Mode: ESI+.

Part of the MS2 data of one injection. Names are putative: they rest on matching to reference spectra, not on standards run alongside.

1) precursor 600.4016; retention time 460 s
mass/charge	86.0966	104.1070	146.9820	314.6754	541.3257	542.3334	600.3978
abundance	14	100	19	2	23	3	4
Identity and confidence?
[M+Na]+ of LPC 22:1, C30H60NO7P.

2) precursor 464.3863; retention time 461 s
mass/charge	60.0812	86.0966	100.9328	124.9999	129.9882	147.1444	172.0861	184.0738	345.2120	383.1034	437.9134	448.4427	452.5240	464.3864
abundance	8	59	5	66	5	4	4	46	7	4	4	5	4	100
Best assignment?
The ion is C25H55NO4P+.

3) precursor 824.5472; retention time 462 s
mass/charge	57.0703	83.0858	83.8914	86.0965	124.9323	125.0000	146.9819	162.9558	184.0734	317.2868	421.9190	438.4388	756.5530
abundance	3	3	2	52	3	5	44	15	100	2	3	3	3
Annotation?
Unknown.

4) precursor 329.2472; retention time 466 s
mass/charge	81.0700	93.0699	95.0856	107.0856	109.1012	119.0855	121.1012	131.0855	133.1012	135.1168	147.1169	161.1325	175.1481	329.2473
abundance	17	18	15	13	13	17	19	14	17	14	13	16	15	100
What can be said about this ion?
The ion is C22H33O2+. Likely class: Fatty Acyls.

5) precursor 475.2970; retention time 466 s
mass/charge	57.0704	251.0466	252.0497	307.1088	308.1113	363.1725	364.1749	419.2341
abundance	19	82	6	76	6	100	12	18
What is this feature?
Ion C28H44O4P+, likely [M+H]+ of C28H43O4P; structure open. Likely class: Organic phosphoric acids and derivatives.
Possible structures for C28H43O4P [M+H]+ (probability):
bis(2,4-ditert-butylphenyl) hydrogen phosphate, CC(C)(C)c1ccc(OP(=O)(O)Oc2ccc(C(C)(C)C)cc2C(C)(C)C)c(C(C)(C)C)c1 (30%)
bis(2,6-ditert-butylphenyl) hydrogen phosphate, CC(C)(C)c1cccc(C(C)(C)C)c1OP(=O)(O)Oc1c(C(C)(C)C)cccc1C(C)(C)C (7%)
CC(C)(C)CC(C)(C)c1ccc(OP(=O)(O)Oc2ccc(C(C)(C)CC(C)(C)C)cc2)cc1 (4%)
bis(3,5-ditert-butylphenyl) hydrogen phosphate, CC(C)(C)c1cc(OP(=O)(O)Oc2cc(C(C)(C)C)cc(C(C)(C)C)c2)cc(C(C)(C)C)c1 (3%)
not listed (56%)

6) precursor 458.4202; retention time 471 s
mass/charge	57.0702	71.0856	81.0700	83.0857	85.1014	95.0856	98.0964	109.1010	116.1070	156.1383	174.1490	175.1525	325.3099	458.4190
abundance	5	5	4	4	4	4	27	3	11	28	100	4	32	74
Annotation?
The ion is C27H56NO4+. Likely class: Fatty Acyls.

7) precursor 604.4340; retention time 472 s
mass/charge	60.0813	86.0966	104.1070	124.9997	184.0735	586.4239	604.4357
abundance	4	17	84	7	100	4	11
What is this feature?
Level 3: LPC 24:2 | C32H62NO7P | [M+H]+. Double-bond position and branching are not determined.

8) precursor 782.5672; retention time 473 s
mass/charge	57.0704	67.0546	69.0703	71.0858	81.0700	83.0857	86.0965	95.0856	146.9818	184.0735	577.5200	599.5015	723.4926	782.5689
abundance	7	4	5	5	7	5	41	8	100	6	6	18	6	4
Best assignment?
[M+Na]+ of PC 34:1, C42H82NO8P.

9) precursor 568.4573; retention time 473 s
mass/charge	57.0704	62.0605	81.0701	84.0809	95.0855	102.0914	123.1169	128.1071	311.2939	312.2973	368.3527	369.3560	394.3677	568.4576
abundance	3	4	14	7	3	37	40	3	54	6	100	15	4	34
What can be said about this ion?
Ion C33H62NO6+, likely [M+H]+ of C33H61NO6; structure open. Likely class: Fatty Acyls.
Possible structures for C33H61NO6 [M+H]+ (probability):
CCCCCCCCCCCCCCCCCC(=O)OCCN1C(C)(C)CC(OC(=O)CCC(=O)O)CC1(C)C (in silico) (22%)
not listed (78%)

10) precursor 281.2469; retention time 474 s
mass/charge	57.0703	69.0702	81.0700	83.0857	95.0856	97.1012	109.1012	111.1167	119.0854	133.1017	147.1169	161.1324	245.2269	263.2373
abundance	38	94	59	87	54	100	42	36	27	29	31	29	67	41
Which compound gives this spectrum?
The ion is C18H33O2+. Likely class: Fatty Acyls.

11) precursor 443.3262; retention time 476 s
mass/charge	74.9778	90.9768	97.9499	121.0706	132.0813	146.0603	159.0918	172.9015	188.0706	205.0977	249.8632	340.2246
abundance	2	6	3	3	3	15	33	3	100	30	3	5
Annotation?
[M+H]+, C27H42N2O3, CCCCCCCCCCCCCCCC(=O)NC(Cc1c[nH]c2ccccc12)C(=O)O, C16:0 N-Acyl Tryptophan [level 2] Chain isomers are possible. Class: Organic acids and derivatives / Carboxylic acids and derivatives.

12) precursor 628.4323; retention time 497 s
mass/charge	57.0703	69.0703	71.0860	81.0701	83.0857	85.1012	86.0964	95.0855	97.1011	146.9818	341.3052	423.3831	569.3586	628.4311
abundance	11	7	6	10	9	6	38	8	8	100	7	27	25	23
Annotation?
Ion C32H64NNaO7P+, likely [M+Na]+ of C32H64NO7P; structure open. Likely class: Glycerophospholipids.

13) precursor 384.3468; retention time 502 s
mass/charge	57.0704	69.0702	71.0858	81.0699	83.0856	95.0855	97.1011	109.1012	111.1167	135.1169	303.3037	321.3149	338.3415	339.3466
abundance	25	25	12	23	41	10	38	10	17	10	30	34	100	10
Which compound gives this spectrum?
Ion C23H46NO3+, likely [M+H]+ of C23H45NO3; structure open.
Possible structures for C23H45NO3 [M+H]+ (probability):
23-amino-23-oxotricosanoic acid, NC(=O)CCCCCCCCCCCCCCCCCCCCCC(=O)O (14%)
not listed (86%)

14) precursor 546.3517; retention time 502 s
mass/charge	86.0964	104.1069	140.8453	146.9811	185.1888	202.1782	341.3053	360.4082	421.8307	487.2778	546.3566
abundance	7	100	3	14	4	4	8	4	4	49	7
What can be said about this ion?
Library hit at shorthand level: LPC 18:0 | C26H54NO7P | [M+Na]+.

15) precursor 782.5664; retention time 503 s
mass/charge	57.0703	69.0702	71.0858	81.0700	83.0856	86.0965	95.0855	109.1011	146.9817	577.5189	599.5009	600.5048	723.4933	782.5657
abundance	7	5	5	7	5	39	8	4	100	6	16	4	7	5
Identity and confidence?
[M+Na]+ of PC 34:1, C42H82NO8P.

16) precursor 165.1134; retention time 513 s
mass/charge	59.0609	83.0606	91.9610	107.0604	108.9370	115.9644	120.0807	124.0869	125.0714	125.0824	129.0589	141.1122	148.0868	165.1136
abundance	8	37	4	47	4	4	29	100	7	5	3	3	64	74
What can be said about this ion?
The ion is C8H13N4+.

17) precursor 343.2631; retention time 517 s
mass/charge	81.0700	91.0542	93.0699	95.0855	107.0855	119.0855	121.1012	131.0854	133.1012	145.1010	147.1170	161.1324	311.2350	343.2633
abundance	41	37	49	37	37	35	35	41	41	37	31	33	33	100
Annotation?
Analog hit: FA 22:6 | [M+H]+ | delta +14.0157 | +CH2. That gives C23H34O2 ([M+H]+). Most simply one more CH2 (methylated form or homolog), position undetermined. Treat the relationship as a lead only.

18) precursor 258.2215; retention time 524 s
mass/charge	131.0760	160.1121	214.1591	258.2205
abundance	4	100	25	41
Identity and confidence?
The ion is C18H28N+.
Possible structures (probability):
1-heptyl-2,3,3-trimethylindol-1-ium, CCCCCCC[N+]1=C(C)C(C)(C)c2ccccc21 as [M]+ (5%)
6-pentyl-1,2,3,4,7,8,9,10-octahydrophenanthridine, CCCCCc1nc2c(c3c1CCCC3)CCCC2 as [M+H]+ (3%)
CCC(C)C12CCCC1(C(C)C)c1ccccc1N2 as [M+H]+ (3%)
not listed (89%)

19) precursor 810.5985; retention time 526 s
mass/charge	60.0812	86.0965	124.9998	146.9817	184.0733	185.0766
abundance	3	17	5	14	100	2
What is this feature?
Ion C46H85NO8P+, likely [M+H]+ of C46H84NO8P; structure open. Likely class: Glycerophospholipids.

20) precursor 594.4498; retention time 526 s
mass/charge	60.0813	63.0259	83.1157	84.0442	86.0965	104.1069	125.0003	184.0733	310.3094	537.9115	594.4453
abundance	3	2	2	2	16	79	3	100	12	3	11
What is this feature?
lysophosphatidylcholine; LPC 23:0; C31H64NO7P; [M+H]+. Branching and the place of the chain on the backbone are not determined.
